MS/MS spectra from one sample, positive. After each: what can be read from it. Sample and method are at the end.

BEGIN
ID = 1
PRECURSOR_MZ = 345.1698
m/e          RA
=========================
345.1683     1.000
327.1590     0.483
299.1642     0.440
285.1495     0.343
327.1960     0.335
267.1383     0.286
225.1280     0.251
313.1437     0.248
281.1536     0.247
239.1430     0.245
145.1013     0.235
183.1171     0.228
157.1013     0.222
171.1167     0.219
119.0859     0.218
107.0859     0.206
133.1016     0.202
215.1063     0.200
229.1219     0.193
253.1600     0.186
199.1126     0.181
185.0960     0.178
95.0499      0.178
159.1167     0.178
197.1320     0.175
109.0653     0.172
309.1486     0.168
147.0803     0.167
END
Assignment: Unassigned. Elutes at 8.6 min.

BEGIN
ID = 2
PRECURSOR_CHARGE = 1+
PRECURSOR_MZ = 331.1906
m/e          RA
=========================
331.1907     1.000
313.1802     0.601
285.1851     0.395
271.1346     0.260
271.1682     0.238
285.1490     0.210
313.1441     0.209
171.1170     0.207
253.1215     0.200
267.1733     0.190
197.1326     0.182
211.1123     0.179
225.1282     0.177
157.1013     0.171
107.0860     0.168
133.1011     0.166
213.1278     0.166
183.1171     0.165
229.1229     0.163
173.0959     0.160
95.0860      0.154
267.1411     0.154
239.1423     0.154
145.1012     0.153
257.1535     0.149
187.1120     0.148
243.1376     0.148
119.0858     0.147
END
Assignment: Composition C20H27O4+; not identified further. Elutes at 8.6 min.
Peaks: 95.0860 C7H11+ | 107.0860 C8H11+ | 119.0858 C9H11+ | 133.1011 C10H13+ | 171.1170 C13H15+ | 183.1171 C14H15+ | 187.1120 C13H15O+ | 197.1326 C15H17+ | 211.1123 C15H15O+ | 213.1278 C15H17O+ | 225.1282 C16H17O+ | 229.1229 C15H17O2+ | 257.1535 C17H21O2+ loss of C3H6O2 | 271.1346 C17H19O3+ loss of C3H8O | 285.1490 C18H21O3+ loss of C2H6O | 285.1851 C19H25O2+ loss of CH2O2 | 313.1802 C20H25O3+ loss of H2O | 331.1907 C20H27O4+ (precursor)

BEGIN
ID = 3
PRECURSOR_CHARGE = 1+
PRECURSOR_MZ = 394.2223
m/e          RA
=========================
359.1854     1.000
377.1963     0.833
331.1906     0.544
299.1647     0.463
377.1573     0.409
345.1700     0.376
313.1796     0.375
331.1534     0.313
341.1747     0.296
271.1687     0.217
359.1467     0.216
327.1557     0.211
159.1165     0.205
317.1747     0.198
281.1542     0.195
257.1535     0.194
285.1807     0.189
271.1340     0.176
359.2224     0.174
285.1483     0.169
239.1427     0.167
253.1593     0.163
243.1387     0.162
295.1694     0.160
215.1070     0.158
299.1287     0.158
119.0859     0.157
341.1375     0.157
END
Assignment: Ion C21H32NO6+, likely [M+NH4]+ of C21H28O6; structure open. Elutes at 8.6 min.
Peaks: 119.0859 C9H11+ | 159.1165 C12H15+ | 215.1070 C14H15O2+ | 243.1387 C16H19O2+ | 253.1593 C18H21O+ | 257.1535 C17H21O2+ | 281.1542 C19H21O2+ | 285.1483 C18H21O3+ | 295.1694 C20H23O2+ loss of CH9NO4 | 299.1287 C18H19O4+ loss of C3H13NO2 | 299.1647 C19H23O3+ loss of C2H9NO3 | 313.1796 C20H25O3+ loss of CH7NO3 | 317.1747 C19H25O4+ loss of C2H7NO2 | 331.1906 C20H27O4+ loss of CH5NO2 | 341.1747 C21H25O4+ loss of 2 H2O + NH3 | 345.1700 C20H25O5+ loss of CH7NO | 359.1854 C21H27O5+ loss of H2O + NH3 | 377.1963 C21H29O6+ loss of NH3

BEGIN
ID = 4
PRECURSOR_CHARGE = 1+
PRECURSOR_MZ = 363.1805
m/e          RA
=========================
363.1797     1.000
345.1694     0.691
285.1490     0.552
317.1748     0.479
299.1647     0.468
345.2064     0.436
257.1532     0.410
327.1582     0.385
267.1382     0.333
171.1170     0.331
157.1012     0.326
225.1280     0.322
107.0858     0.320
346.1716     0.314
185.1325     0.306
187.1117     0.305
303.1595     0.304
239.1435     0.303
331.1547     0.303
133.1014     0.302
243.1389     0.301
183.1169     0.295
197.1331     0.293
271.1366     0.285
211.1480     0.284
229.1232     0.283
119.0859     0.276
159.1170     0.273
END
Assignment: Composition C20H27O6+; not identified further. Elutes at 8.7 min.
Peaks: 107.0858 C8H11+ | 119.0859 C9H11+ | 133.1014 C10H13+ | 159.1170 C12H15+ | 171.1170 C13H15+ | 183.1169 C14H15+ | 185.1325 C14H17+ | 187.1117 C13H15O+ | 197.1331 C15H17+ | 211.1480 C16H19+ | 225.1280 C16H17O+ | 229.1232 C15H17O2+ | 239.1435 C17H19O+ | 243.1389 C16H19O2+ | 267.1382 C18H19O2+ loss of C2H8O4 | 285.1490 C18H21O3+ loss of C2H6O3 | 299.1647 C19H23O3+ loss of CH2O2 + H2O | 303.1595 C18H23O4+ loss of C2H4O2 | 317.1748 C19H25O4+ loss of CH2O2 | 331.1547 C19H23O5+ loss of CH4O | 345.1694 C20H25O5+ loss of H2O | 363.1797 C20H27O6+ (precursor)

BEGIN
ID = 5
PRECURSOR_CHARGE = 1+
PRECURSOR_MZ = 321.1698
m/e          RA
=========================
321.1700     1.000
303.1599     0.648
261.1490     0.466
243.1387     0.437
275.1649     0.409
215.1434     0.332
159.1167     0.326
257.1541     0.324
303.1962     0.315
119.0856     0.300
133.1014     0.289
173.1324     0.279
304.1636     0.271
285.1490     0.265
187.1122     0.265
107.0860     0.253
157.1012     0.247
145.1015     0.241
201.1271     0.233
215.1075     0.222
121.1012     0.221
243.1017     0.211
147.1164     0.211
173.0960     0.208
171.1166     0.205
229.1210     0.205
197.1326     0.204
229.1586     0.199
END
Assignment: Ion C18H25O5+, likely [M+H]+ of C18H24O5; structure open. Elutes at 8.7 min.
Peaks: 107.0860 C8H11+ | 119.0856 C9H11+ | 121.1012 C9H13+ | 133.1014 C10H13+ | 147.1164 C11H15+ | 159.1167 C12H15+ | 171.1166 C13H15+ | 173.1324 C13H17+ | 187.1122 C13H15O+ | 197.1326 C15H17+ | 201.1271 C14H17O+ | 215.1075 C14H15O2+ | 215.1434 C15H19O+ | 229.1586 C16H21O+ loss of C2H4O4 | 243.1017 C15H15O3+ loss of C3H10O2 | 243.1387 C16H19O2+ loss of C2H6O3 | 257.1541 C17H21O2+ loss of CH2O2 + H2O | 261.1490 C16H21O3+ loss of C2H4O2 | 275.1649 C17H23O3+ loss of CH2O2 | 285.1490 C18H21O3+ loss of 2 H2O | 303.1599 C18H23O4+ loss of H2O | 321.1700 C18H25O5+ (precursor)

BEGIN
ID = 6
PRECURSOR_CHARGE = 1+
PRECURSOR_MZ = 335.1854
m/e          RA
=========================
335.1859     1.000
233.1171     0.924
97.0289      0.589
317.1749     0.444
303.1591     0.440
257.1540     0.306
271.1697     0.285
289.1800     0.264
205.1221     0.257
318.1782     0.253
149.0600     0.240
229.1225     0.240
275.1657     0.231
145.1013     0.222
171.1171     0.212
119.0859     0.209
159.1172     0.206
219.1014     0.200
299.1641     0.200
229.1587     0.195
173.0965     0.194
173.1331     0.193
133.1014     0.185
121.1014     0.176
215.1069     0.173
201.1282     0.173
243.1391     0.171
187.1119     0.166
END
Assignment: Composition C19H27O5+; not identified further. Elutes at 8.7 min.
Peaks: 97.0289 C5H5O2+ | 119.0859 C9H11+ | 121.1014 C9H13+ | 133.1014 C10H13+ | 149.0600 C9H9O2+ | 159.1172 C12H15+ | 171.1171 C13H15+ | 173.1331 C13H17+ | 187.1119 C13H15O+ | 201.1282 C14H17O+ | 205.1221 C13H17O2+ | 215.1069 C14H15O2+ | 219.1014 C13H15O3+ | 229.1225 C15H17O2+ | 229.1587 C16H21O+ | 233.1171 C14H17O3+ | 243.1391 C16H19O2+ loss of C3H8O3 | 257.1540 C17H21O2+ loss of C2H6O3 | 271.1697 C18H23O2+ loss of CH2O2 + H2O | 275.1657 C17H23O3+ loss of C2H4O2 | 289.1800 C18H25O3+ loss of CH2O2 | 299.1641 C19H23O3+ loss of 2 H2O | 303.1591 C18H23O4+ loss of CH4O | 317.1749 C19H25O4+ loss of H2O | 335.1859 C19H27O5+ (precursor)

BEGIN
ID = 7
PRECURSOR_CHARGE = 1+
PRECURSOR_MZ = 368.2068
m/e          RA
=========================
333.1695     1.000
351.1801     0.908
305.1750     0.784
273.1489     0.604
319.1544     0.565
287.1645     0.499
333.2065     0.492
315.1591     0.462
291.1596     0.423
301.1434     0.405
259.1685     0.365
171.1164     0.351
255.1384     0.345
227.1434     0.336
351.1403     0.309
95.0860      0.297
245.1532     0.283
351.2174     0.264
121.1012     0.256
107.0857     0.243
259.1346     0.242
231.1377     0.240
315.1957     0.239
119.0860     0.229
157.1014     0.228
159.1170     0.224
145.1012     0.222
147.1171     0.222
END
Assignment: Ion C19H30NO6+, likely [M+NH4]+ of C19H26O6; structure open. Elutes at 8.7 min.
Peaks: 95.0860 C7H11+ | 107.0857 C8H11+ | 119.0860 C9H11+ | 121.1012 C9H13+ | 147.1171 C11H15+ | 159.1170 C12H15+ | 171.1164 C13H15+ | 227.1434 C16H19O+ | 231.1377 C15H19O2+ | 255.1384 C17H19O2+ | 259.1346 C16H19O3+ | 273.1489 C17H21O3+ loss of C2H9NO3 | 287.1645 C18H23O3+ loss of CH7NO3 | 291.1596 C17H23O4+ loss of C2H7NO2 | 301.1434 C18H21O4+ loss of CH9NO2 | 305.1750 C18H25O4+ loss of CH5NO2 | 315.1591 C19H23O4+ loss of 2 H2O + NH3 | 319.1544 C18H23O5+ loss of CH7NO | 333.1695 C19H25O5+ loss of H2O + NH3 | 351.1801 C19H27O6+ loss of NH3

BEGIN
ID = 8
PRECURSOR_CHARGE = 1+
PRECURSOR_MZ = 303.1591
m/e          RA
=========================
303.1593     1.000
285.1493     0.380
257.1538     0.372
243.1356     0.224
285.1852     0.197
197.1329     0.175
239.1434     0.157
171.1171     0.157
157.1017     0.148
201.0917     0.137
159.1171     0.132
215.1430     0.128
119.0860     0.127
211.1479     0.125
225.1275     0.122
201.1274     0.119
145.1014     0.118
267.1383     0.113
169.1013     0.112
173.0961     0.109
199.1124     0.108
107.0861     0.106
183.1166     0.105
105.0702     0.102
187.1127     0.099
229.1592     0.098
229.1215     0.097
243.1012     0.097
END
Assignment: Composition C18H23O4+; not identified further. Elutes at 8.7 min.
Peaks: 105.0702 C8H9+ | 107.0861 C8H11+ | 119.0860 C9H11+ | 159.1171 C12H15+ | 169.1013 C13H13+ | 171.1171 C13H15+ | 183.1166 C14H15+ | 187.1127 C13H15O+ | 197.1329 C15H17+ | 199.1124 C14H15O+ | 201.0917 C13H13O2+ | 201.1274 C14H17O+ | 211.1479 C16H19+ loss of C2H4O4 | 215.1430 C15H19O+ loss of C3H4O3 | 225.1275 C16H17O+ loss of C2H6O3 | 229.1592 C16H21O+ loss of C2H2O3 | 239.1434 C17H19O+ loss of CH2O2 + H2O | 257.1538 C17H21O2+ loss of CH2O2 | 267.1383 C18H19O2+ loss of 2 H2O | 285.1493 C18H21O3+ loss of H2O | 303.1593 C18H23O4+ (precursor)

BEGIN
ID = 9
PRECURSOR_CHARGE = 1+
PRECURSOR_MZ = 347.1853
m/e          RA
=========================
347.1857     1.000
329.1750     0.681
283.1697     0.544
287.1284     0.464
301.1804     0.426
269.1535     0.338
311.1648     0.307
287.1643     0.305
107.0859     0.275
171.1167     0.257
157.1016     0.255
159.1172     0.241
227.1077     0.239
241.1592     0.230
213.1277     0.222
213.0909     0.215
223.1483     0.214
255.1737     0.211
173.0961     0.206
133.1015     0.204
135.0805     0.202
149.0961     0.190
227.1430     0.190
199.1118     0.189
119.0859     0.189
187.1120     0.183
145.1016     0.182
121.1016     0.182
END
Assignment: Composition C20H27O5+; not identified further. Elutes at 8.7 min.
Peaks: 107.0859 C8H11+ | 119.0859 C9H11+ | 121.1016 C9H13+ | 133.1015 C10H13+ | 135.0805 C9H11O+ | 149.0961 C10H13O+ | 159.1172 C12H15+ | 171.1167 C13H15+ | 187.1120 C13H15O+ | 199.1118 C14H15O+ | 213.0909 C14H13O2+ | 213.1277 C15H17O+ | 223.1483 C17H19+ | 227.1077 C15H15O2+ | 227.1430 C16H19O+ | 241.1592 C17H21O+ | 269.1535 C18H21O2+ loss of C2H6O3 | 283.1697 C19H23O2+ loss of CH2O2 + H2O | 287.1284 C17H19O4+ loss of C3H8O | 287.1643 C18H23O3+ loss of C2H4O2 | 301.1804 C19H25O3+ loss of CH2O2 | 311.1648 C20H23O3+ loss of 2 H2O | 329.1750 C20H25O4+ loss of H2O | 347.1857 C20H27O5+ (precursor)

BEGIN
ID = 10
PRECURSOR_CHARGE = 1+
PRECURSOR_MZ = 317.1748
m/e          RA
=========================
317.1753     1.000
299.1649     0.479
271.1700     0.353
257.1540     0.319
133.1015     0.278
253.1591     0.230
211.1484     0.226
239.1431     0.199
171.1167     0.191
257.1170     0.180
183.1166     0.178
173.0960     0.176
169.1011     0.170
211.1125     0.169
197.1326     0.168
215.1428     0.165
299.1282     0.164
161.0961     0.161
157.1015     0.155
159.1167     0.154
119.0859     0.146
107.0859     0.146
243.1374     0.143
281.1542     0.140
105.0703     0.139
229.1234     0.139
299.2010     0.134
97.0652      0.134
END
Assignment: Composition C19H25O4+; not identified further. Elutes at 8.7 min.
Peaks: 97.0652 C6H9O+ | 105.0703 C8H9+ | 107.0859 C8H11+ | 119.0859 C9H11+ | 133.1015 C10H13+ | 159.1167 C12H15+ | 161.0961 C11H13O+ | 169.1011 C13H13+ | 171.1167 C13H15+ | 183.1166 C14H15+ | 197.1326 C15H17+ | 211.1125 C15H15O+ | 211.1484 C16H19+ | 215.1428 C15H19O+ | 229.1234 C15H17O2+ loss of C4H8O2 | 239.1431 C17H19O+ loss of C2H6O3 | 253.1591 C18H21O+ loss of CH2O2 + H2O | 257.1170 C16H17O3+ loss of C3H8O | 257.1540 C17H21O2+ loss of C2H4O2 | 271.1700 C18H23O2+ loss of CH2O2 | 281.1542 C19H21O2+ loss of 2 H2O | 299.1649 C19H23O3+ loss of H2O | 317.1753 C19H25O4+ (precursor)

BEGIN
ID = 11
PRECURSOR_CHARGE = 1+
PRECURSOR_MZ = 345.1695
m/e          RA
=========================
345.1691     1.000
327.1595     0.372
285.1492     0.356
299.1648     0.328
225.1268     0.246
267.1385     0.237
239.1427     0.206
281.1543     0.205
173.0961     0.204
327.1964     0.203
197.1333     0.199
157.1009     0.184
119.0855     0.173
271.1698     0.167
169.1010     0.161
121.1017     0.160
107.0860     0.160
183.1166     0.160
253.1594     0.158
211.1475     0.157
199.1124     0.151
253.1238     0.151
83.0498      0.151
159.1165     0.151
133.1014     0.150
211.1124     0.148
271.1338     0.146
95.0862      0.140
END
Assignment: Composition C20H25O5+; not identified further. Elutes at 8.7 min.
Peaks: 83.0498 C5H7O+ | 95.0862 C7H11+ | 107.0860 C8H11+ | 119.0855 C9H11+ | 121.1017 C9H13+ | 133.1014 C10H13+ | 159.1165 C12H15+ | 169.1010 C13H13+ | 183.1166 C14H15+ | 197.1333 C15H17+ | 199.1124 C14H15O+ | 211.1124 C15H15O+ | 253.1238 C17H17O2+ loss of C3H8O3 | 253.1594 C18H21O+ loss of C2H4O4 | 267.1385 C18H19O2+ loss of C2H6O3 | 271.1338 C17H19O3+ loss of C3H6O2 | 271.1698 C18H23O2+ loss of C2H2O3 | 281.1543 C19H21O2+ loss of CH2O2 + H2O | 285.1492 C18H21O3+ loss of C2H4O2 | 299.1648 C19H23O3+ loss of CH2O2 | 327.1595 C20H23O4+ loss of H2O | 345.1691 C20H25O5+ (precursor)

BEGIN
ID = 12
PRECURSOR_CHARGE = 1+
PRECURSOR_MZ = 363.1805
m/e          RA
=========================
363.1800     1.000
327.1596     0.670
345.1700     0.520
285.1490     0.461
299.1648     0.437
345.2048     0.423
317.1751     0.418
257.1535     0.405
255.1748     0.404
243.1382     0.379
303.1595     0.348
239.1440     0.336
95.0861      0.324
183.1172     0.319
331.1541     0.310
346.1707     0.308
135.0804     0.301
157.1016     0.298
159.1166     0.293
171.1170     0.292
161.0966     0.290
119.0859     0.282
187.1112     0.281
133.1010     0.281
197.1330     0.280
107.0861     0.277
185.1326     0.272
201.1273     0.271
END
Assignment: Composition C20H27O6+; not identified further. Elutes at 8.8 min.
Peaks: 95.0861 C7H11+ | 107.0861 C8H11+ | 119.0859 C9H11+ | 133.1010 C10H13+ | 135.0804 C9H11O+ | 159.1166 C12H15+ | 161.0966 C11H13O+ | 171.1170 C13H15+ | 183.1172 C14H15+ | 185.1326 C14H17+ | 197.1330 C15H17+ | 201.1273 C14H17O+ | 239.1440 C17H19O+ | 243.1382 C16H19O2+ | 255.1748 C18H23O+ | 257.1535 C17H21O2+ | 285.1490 C18H21O3+ loss of C2H6O3 | 299.1648 C19H23O3+ loss of CH2O2 + H2O | 303.1595 C18H23O4+ loss of C2H4O2 | 317.1751 C19H25O4+ loss of CH2O2 | 327.1596 C20H23O4+ loss of 2 H2O | 331.1541 C19H23O5+ loss of CH4O | 345.1700 C20H25O5+ loss of H2O | 363.1800 C20H27O6+ (precursor)

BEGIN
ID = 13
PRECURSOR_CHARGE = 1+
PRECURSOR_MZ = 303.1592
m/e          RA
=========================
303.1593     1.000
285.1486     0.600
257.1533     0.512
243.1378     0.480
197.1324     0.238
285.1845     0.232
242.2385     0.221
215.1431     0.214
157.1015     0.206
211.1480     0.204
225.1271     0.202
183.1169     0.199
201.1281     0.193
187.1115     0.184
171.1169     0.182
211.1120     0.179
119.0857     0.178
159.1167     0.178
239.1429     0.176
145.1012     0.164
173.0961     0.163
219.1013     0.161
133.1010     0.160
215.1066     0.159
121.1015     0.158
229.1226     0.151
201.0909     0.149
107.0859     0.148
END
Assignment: Composition C18H23O4+; not identified further. Elutes at 8.8 min.
Peaks: 107.0859 C8H11+ | 119.0857 C9H11+ | 121.1015 C9H13+ | 133.1010 C10H13+ | 159.1167 C12H15+ | 171.1169 C13H15+ | 183.1169 C14H15+ | 187.1115 C13H15O+ | 197.1324 C15H17+ | 201.0909 C13H13O2+ | 201.1281 C14H17O+ | 211.1120 C15H15O+ loss of C3H8O3 | 211.1480 C16H19+ loss of C2H4O4 | 215.1066 C14H15O2+ loss of C4H8O2 | 215.1431 C15H19O+ loss of C3H4O3 | 229.1226 C15H17O2+ loss of C3H6O2 | 239.1429 C17H19O+ loss of CH2O2 + H2O | 243.1378 C16H19O2+ loss of C2H4O2 | 285.1486 C18H21O3+ loss of H2O | 303.1593 C18H23O4+ (precursor)

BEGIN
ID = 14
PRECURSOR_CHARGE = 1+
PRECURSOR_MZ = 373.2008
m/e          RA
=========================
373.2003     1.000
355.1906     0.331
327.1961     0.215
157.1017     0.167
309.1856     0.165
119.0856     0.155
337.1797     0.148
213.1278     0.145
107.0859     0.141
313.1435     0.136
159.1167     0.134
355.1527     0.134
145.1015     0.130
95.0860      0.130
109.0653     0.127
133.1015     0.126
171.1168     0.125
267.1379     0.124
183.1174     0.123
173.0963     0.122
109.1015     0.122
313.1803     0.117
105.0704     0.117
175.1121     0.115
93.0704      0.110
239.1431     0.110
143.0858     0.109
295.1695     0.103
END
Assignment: Composition C22H29O5+; not identified further. Elutes at 8.8 min.
Peaks: 93.0704 C7H9+ | 95.0860 C7H11+ | 105.0704 C8H9+ | 107.0859 C8H11+ | 109.0653 C7H9O+ | 109.1015 C8H13+ | 119.0856 C9H11+ | 133.1015 C10H13+ | 143.0858 C11H11+ | 159.1167 C12H15+ | 171.1168 C13H15+ | 175.1121 C12H15O+ | 183.1174 C14H15+ | 213.1278 C15H17O+ | 239.1431 C17H19O+ | 267.1379 C18H19O2+ | 295.1695 C20H23O2+ loss of C2H6O3 | 309.1856 C21H25O2+ loss of CH2O2 + H2O | 313.1435 C19H21O4+ loss of C3H8O | 313.1803 C20H25O3+ loss of C2H4O2 | 327.1961 C21H27O3+ loss of CH2O2 | 337.1797 C22H25O3+ loss of 2 H2O | 355.1906 C22H27O4+ loss of H2O | 373.2003 C22H29O5+ (precursor)

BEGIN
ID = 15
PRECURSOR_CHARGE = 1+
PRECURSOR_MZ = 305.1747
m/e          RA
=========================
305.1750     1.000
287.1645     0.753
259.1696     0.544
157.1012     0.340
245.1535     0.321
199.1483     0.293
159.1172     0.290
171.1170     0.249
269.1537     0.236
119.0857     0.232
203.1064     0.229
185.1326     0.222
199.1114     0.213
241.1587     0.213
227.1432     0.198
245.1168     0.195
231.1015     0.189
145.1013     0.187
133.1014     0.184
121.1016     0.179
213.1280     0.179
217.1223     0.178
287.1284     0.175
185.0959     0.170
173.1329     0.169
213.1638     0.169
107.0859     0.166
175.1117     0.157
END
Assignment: Composition C18H25O4+; not identified further. Elutes at 8.8 min.
Peaks: 107.0859 C8H11+ | 119.0857 C9H11+ | 121.1016 C9H13+ | 133.1014 C10H13+ | 159.1172 C12H15+ | 171.1170 C13H15+ | 173.1329 C13H17+ | 175.1117 C12H15O+ | 185.0959 C13H13O+ | 185.1326 C14H17+ | 199.1483 C15H19+ | 203.1064 C13H15O2+ | 213.1280 C15H17O+ loss of C3H8O3 | 213.1638 C16H21+ loss of C2H4O4 | 217.1223 C14H17O2+ loss of C4H8O2 | 227.1432 C16H19O+ loss of C2H6O3 | 231.1015 C14H15O3+ loss of C4H10O | 241.1587 C17H21O+ loss of CH2O2 + H2O | 245.1535 C16H21O2+ loss of C2H4O2 | 259.1696 C17H23O2+ loss of CH2O2 | 269.1537 C18H21O2+ loss of 2 H2O | 287.1645 C18H23O3+ loss of H2O | 305.1750 C18H25O4+ (precursor)

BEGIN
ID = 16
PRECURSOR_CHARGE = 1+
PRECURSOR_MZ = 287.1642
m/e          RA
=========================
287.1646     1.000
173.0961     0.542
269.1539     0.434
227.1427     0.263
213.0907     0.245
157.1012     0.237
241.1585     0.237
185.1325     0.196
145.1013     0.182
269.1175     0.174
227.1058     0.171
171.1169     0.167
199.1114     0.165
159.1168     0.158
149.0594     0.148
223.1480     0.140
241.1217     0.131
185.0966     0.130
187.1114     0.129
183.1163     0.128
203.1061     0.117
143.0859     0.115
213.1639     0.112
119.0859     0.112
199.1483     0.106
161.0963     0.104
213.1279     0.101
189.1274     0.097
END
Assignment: Composition C18H23O3+; not identified further. Elutes at 8.8 min.
Peaks: 119.0859 C9H11+ | 143.0859 C11H11+ | 149.0594 C9H9O2+ | 159.1168 C12H15+ | 161.0963 C11H13O+ | 171.1169 C13H15+ | 185.0966 C13H13O+ | 185.1325 C14H17+ | 187.1114 C13H15O+ | 189.1274 C13H17O+ loss of C5H6O2 | 199.1483 C15H19+ loss of C3H4O3 | 213.1279 C15H17O+ loss of C3H6O2 | 213.1639 C16H21+ loss of C2H2O3 | 223.1480 C17H19+ loss of CH2O2 + H2O | 241.1585 C17H21O+ loss of CH2O2 | 269.1539 C18H21O2+ loss of H2O | 287.1646 C18H23O3+ (precursor)

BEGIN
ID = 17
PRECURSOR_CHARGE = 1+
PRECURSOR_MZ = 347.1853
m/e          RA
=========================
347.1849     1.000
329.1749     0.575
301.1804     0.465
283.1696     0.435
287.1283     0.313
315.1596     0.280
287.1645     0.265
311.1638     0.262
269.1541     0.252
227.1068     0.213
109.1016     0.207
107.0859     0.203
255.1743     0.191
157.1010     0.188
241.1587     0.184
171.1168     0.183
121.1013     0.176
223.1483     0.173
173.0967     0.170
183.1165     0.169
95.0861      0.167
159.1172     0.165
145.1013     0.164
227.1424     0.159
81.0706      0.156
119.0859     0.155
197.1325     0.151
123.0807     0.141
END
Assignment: Composition C20H27O5+; not identified further. Elutes at 8.8 min.
Peaks: 81.0706 C6H9+ | 95.0861 C7H11+ | 107.0859 C8H11+ | 109.1016 C8H13+ | 119.0859 C9H11+ | 121.1013 C9H13+ | 123.0807 C8H11O+ | 159.1172 C12H15+ | 171.1168 C13H15+ | 183.1165 C14H15+ | 197.1325 C15H17+ | 223.1483 C17H19+ | 227.1068 C15H15O2+ | 241.1587 C17H21O+ | 255.1743 C18H23O+ loss of C2H4O4 | 269.1541 C18H21O2+ loss of C2H6O3 | 283.1696 C19H23O2+ loss of CH2O2 + H2O | 287.1283 C17H19O4+ loss of C3H8O | 287.1645 C18H23O3+ loss of C2H4O2 | 301.1804 C19H25O3+ loss of CH2O2 | 315.1596 C19H23O4+ loss of CH4O | 329.1749 C20H25O4+ loss of H2O | 347.1849 C20H27O5+ (precursor)

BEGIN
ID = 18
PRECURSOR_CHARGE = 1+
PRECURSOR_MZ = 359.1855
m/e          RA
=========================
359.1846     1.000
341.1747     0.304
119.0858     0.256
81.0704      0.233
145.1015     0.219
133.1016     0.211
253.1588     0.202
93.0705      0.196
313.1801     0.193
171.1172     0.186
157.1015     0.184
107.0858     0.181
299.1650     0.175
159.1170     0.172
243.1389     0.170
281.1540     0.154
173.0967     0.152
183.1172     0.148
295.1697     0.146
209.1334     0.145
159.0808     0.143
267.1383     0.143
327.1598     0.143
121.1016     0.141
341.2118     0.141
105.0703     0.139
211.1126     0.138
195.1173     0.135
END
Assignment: Composition C21H27O5+; not identified further. Elutes at 8.8 min.
Peaks: 81.0704 C6H9+ | 93.0705 C7H9+ | 105.0703 C8H9+ | 107.0858 C8H11+ | 119.0858 C9H11+ | 121.1016 C9H13+ | 133.1016 C10H13+ | 159.0808 C11H11O+ | 159.1170 C12H15+ | 171.1172 C13H15+ | 183.1172 C14H15+ | 195.1173 C15H15+ | 209.1334 C16H17+ | 211.1126 C15H15O+ | 243.1389 C16H19O2+ | 253.1588 C18H21O+ | 267.1383 C18H19O2+ loss of C3H8O3 | 281.1540 C19H21O2+ loss of C2H6O3 | 295.1697 C20H23O2+ loss of CH2O2 + H2O | 299.1650 C19H23O3+ loss of C2H4O2 | 313.1801 C20H25O3+ loss of CH2O2 | 327.1598 C20H23O4+ loss of CH4O | 341.1747 C21H25O4+ loss of H2O | 359.1846 C21H27O5+ (precursor)

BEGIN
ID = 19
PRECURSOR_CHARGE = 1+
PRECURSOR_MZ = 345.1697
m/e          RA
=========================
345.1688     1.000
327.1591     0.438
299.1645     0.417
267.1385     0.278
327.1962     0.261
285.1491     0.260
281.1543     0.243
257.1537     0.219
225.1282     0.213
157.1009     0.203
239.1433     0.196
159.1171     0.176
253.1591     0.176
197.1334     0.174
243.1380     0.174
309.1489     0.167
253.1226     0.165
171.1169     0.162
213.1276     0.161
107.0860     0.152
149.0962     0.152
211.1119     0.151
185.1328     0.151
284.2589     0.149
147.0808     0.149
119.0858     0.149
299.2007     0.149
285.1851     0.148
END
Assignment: Composition C20H25O5+; not identified further. Elutes at 8.9 min.
Peaks: 107.0860 C8H11+ | 119.0858 C9H11+ | 147.0808 C10H11O+ | 149.0962 C10H13O+ | 159.1171 C12H15+ | 171.1169 C13H15+ | 185.1328 C14H17+ | 197.1334 C15H17+ | 211.1119 C15H15O+ | 213.1276 C15H17O+ | 225.1282 C16H17O+ | 239.1433 C17H19O+ | 243.1380 C16H19O2+ | 253.1226 C17H17O2+ loss of C3H8O3 | 253.1591 C18H21O+ loss of C2H4O4 | 257.1537 C17H21O2+ loss of C3H4O3 | 267.1385 C18H19O2+ loss of C2H6O3 | 281.1543 C19H21O2+ loss of CH2O2 + H2O | 285.1491 C18H21O3+ loss of C2H4O2 | 299.1645 C19H23O3+ loss of CH2O2 | 309.1489 C20H21O3+ loss of 2 H2O | 327.1591 C20H23O4+ loss of H2O | 345.1688 C20H25O5+ (precursor)

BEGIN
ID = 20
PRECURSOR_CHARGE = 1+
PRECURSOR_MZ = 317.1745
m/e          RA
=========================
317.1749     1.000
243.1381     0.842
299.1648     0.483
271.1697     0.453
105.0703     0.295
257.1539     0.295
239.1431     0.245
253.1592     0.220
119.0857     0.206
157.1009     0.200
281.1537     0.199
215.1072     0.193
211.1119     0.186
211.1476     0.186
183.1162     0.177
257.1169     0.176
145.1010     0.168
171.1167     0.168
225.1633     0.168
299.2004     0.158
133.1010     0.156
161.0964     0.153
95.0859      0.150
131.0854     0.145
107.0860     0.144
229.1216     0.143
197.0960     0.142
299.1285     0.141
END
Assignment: Composition C19H25O4+; not identified further. Elutes at 8.9 min.
Peaks: 95.0859 C7H11+ | 105.0703 C8H9+ | 107.0860 C8H11+ | 119.0857 C9H11+ | 131.0854 C10H11+ | 133.1010 C10H13+ | 161.0964 C11H13O+ | 171.1167 C13H15+ | 197.0960 C14H13O+ | 211.1119 C15H15O+ | 215.1072 C14H15O2+ | 239.1431 C17H19O+ loss of C2H6O3 | 243.1381 C16H19O2+ loss of C3H6O2 | 253.1592 C18H21O+ loss of CH2O2 + H2O | 257.1539 C17H21O2+ loss of C2H4O2 | 271.1697 C18H23O2+ loss of CH2O2 | 281.1537 C19H21O2+ loss of 2 H2O | 299.1648 C19H23O3+ loss of H2O | 317.1749 C19H25O4+ (precursor)

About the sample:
Source given for the study: environmental samples
MS platform: Q Exactive
Study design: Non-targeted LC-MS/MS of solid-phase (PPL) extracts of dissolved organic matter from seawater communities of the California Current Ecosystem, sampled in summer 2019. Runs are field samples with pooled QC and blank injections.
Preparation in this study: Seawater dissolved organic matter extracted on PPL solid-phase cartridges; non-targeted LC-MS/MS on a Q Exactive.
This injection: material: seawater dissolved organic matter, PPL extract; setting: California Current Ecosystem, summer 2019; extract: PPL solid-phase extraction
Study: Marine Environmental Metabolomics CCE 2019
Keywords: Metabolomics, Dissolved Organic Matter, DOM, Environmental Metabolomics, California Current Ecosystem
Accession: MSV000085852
